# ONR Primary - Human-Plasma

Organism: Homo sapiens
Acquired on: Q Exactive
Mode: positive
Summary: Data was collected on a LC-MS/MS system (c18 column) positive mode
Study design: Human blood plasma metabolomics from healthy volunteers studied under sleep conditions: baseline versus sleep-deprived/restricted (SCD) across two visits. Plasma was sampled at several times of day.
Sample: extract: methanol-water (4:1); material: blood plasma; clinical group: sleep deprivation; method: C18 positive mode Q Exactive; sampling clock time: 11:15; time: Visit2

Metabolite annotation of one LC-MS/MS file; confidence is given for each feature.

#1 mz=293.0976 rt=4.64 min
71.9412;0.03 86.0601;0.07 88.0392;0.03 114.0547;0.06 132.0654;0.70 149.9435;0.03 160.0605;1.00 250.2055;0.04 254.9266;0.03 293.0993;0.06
[M+H]+ of C10H16N2O8: EDTA, O=C(O)CN(CCN(CC(=O)O)CC(=O)O)CC(=O)O.
Peak formulas, by exact mass: 293.0993 C10H17N2O8+ precursor | 160.0605 C6H10NO4+ (piece *CCN(CC(=O)O)CC(=O)O) | 132.0654 C5H10NO3+ | 114.0547 C5H8NO2+ | 86.0601 C4H8NO+
Chance of each structure for C10H16N2O8 [M+H]+: EDTA, O=C(O)CN(CCN(CC(=O)O)CC(=O)O)CC(=O)O (92%) | not listed (8%)

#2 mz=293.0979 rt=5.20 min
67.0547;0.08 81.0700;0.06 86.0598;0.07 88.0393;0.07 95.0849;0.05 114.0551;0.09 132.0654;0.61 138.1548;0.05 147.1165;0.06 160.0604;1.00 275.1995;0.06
[M+H]+, C10H16N2O8, O=C(O)CN(CCN(CC(=O)O)CC(=O)O)CC(=O)O, EDTA [level 2].
Peak formulas, by exact mass: 160.0604 C6H10NO4+ (piece *CCN(CC(=O)O)CC(=O)O) | 132.0654 C5H10NO3+ | 114.0551 C5H8NO2+ | 88.0393 C3H6NO2+ | 86.0598 C4H8NO+

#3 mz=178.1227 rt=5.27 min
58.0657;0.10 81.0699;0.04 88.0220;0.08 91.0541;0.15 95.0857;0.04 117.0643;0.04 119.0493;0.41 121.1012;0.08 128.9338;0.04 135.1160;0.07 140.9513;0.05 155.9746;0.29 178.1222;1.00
Composition C11H16NO+; not identified further.
Peak formulas, by exact mass: 178.1222 C11H16NO+ precursor | 135.1160 C10H15+ | 121.1012 C9H13+ | 119.0493 C8H7O+ | 95.0857 C7H11+ | 91.0541 C7H7+ | 81.0699 C6H9+ | 58.0657 C3H8N+
Chance of each structure for C11H16NO [M]+: trimethyl(phenacyl)azanium, C[N+](C)(C)CC(=O)c1ccccc1 (23%) | (3-formylphenyl)methyl-trimethylazanium, C[N+](C)(C)Cc1cccc(C=O)c1 (18%) | (2-formylphenyl)methyl-trimethylazanium, C[N+](C)(C)Cc1ccccc1C=O (17%) | (4-formylphenyl)methyl-trimethylazanium, C[N+](C)(C)Cc1ccc(C=O)cc1 (4%) | not listed (38%)

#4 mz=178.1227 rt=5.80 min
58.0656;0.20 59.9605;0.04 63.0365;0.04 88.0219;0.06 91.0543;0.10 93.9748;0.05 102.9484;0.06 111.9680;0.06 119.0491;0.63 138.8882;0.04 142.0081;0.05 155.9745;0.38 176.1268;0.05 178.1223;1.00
Composition C11H16NO+; not identified further.
Peak formulas, by exact mass: 178.1223 C11H16NO+ precursor | 119.0491 C8H7O+ | 91.0543 C7H7+ | 58.0656 C3H8N+
Chance of each structure for C11H16NO [M]+: trimethyl(phenacyl)azanium, C[N+](C)(C)CC(=O)c1ccccc1 (23%) | (3-formylphenyl)methyl-trimethylazanium, C[N+](C)(C)Cc1cccc(C=O)c1 (18%) | (2-formylphenyl)methyl-trimethylazanium, C[N+](C)(C)Cc1ccccc1C=O (17%) | (4-formylphenyl)methyl-trimethylazanium, C[N+](C)(C)Cc1ccc(C=O)cc1 (4%) | not listed (38%)

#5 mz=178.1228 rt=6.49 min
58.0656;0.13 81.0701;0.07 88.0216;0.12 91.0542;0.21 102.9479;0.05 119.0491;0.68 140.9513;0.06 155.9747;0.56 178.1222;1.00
Composition C11H16NO+; not identified further.
Peak formulas, by exact mass: 178.1222 C11H16NO+ precursor | 119.0491 C8H7O+ | 91.0542 C7H7+ | 81.0701 C6H9+ | 58.0656 C3H8N+
Chance of each structure for C11H16NO [M]+: trimethyl(phenacyl)azanium, C[N+](C)(C)CC(=O)c1ccccc1 (23%) | (3-formylphenyl)methyl-trimethylazanium, C[N+](C)(C)Cc1cccc(C=O)c1 (18%) | (2-formylphenyl)methyl-trimethylazanium, C[N+](C)(C)Cc1ccccc1C=O (17%) | (4-formylphenyl)methyl-trimethylazanium, C[N+](C)(C)Cc1ccc(C=O)cc1 (4%) | not listed (38%)

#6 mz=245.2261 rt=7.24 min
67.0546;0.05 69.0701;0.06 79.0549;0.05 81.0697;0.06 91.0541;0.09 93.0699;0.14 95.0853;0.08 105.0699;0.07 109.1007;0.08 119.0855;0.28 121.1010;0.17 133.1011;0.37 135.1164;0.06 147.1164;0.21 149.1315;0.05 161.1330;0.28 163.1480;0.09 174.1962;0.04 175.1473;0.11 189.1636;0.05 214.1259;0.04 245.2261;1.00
Composition C18H29+; not identified further.
Peak formulas, by exact mass: 245.2261 C18H29+ precursor | 189.1636 C14H21+ | 175.1473 C13H19+ | 163.1480 C12H19+ | 161.1330 C12H17+ | 147.1164 C11H15+ | 135.1164 C10H15+ | 133.1011 C10H13+ | 121.1010 C9H13+ | 119.0855 C9H11+ | 109.1007 C8H13+ | 105.0699 C8H9+ | 95.0853 C7H11+ | 93.0699 C7H9+ | 91.0541 C7H7+ | 81.0697 C6H9+ | 79.0549 C6H7+ | 69.0701 C5H9+ | 67.0546 C5H7+

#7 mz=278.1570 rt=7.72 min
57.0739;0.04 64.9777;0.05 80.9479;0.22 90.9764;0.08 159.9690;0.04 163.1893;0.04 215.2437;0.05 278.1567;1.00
No confident match or formula.

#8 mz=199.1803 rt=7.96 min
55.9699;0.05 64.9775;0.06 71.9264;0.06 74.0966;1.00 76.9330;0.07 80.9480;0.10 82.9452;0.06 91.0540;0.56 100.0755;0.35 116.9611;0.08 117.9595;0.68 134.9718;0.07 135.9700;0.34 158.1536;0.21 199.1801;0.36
C11H23N2O+; most likely C11H22N2O as [M+H]+. No structure assigned. Class: Organic carbonic acids and derivatives.
Peak formulas, by exact mass: 199.1801 C11H23N2O+ precursor | 158.1536 C9H20NO+ | 100.0755 C5H10NO+ | 91.0540 C7H7+ | 74.0966 C4H12N+
Chance of each structure for C11H22N2O [M+H]+: 3-cyclohexyl-1,1-diethylurea, CCN(CC)C(=O)NC1CCCCC1 (38%) | not listed (62%)

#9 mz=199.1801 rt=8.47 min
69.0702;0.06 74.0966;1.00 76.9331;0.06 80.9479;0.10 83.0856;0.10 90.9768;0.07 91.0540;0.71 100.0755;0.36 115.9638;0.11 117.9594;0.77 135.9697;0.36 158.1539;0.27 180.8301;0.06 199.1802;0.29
C11H23N2O+; most likely C11H22N2O as [M+H]+. No structure assigned. Class: Organic carbonic acids and derivatives.
Peak formulas, by exact mass: 199.1802 C11H23N2O+ precursor | 158.1539 C9H20NO+ | 100.0755 C5H10NO+ | 91.0540 C7H7+ | 83.0856 C6H11+ | 74.0966 C4H12N+ | 69.0702 C5H9+
Chance of each structure for C11H22N2O [M+H]+: 3-cyclohexyl-1,1-diethylurea, CCN(CC)C(=O)NC1CCCCC1 (38%) | not listed (62%)

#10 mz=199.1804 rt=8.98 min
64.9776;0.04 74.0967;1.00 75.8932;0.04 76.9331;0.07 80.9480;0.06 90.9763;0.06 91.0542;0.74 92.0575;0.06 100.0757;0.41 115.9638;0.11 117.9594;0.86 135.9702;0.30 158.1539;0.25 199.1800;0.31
C11H23N2O+; most likely C11H22N2O as [M+H]+. No structure assigned.
Peak formulas, by exact mass: 199.1800 C11H23N2O+ precursor | 158.1539 C9H20NO+ | 100.0757 C5H10NO+ | 91.0542 C7H7+ | 74.0967 C4H12N+
Chance of each structure for C11H22N2O [M+H]+: 3-cyclohexyl-1,1-diethylurea, CCN(CC)C(=O)NC1CCCCC1 (38%) | not listed (62%)

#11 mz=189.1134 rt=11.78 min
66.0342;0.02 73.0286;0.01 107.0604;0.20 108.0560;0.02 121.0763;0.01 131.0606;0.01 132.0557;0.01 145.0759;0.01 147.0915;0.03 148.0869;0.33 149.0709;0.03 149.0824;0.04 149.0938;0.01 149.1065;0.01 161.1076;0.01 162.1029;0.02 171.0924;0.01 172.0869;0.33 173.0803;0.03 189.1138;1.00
Composition C10H13N4+; not identified further. May be an in-source fragment.
Peak formulas, by exact mass: 189.1138 C10H13N4+ precursor | 172.0869 C10H10N3+ | 162.1029 C9H12N3+ | 149.0824 C7H9N4+ | 148.0869 C8H10N3+ | 147.0915 C9H11N2+ | 132.0557 C7H6N3+ | 131.0606 C8H7N2+ | 108.0560 C5H6N3+ | 107.0604 C6H7N2+ | 66.0342 C4H4N+
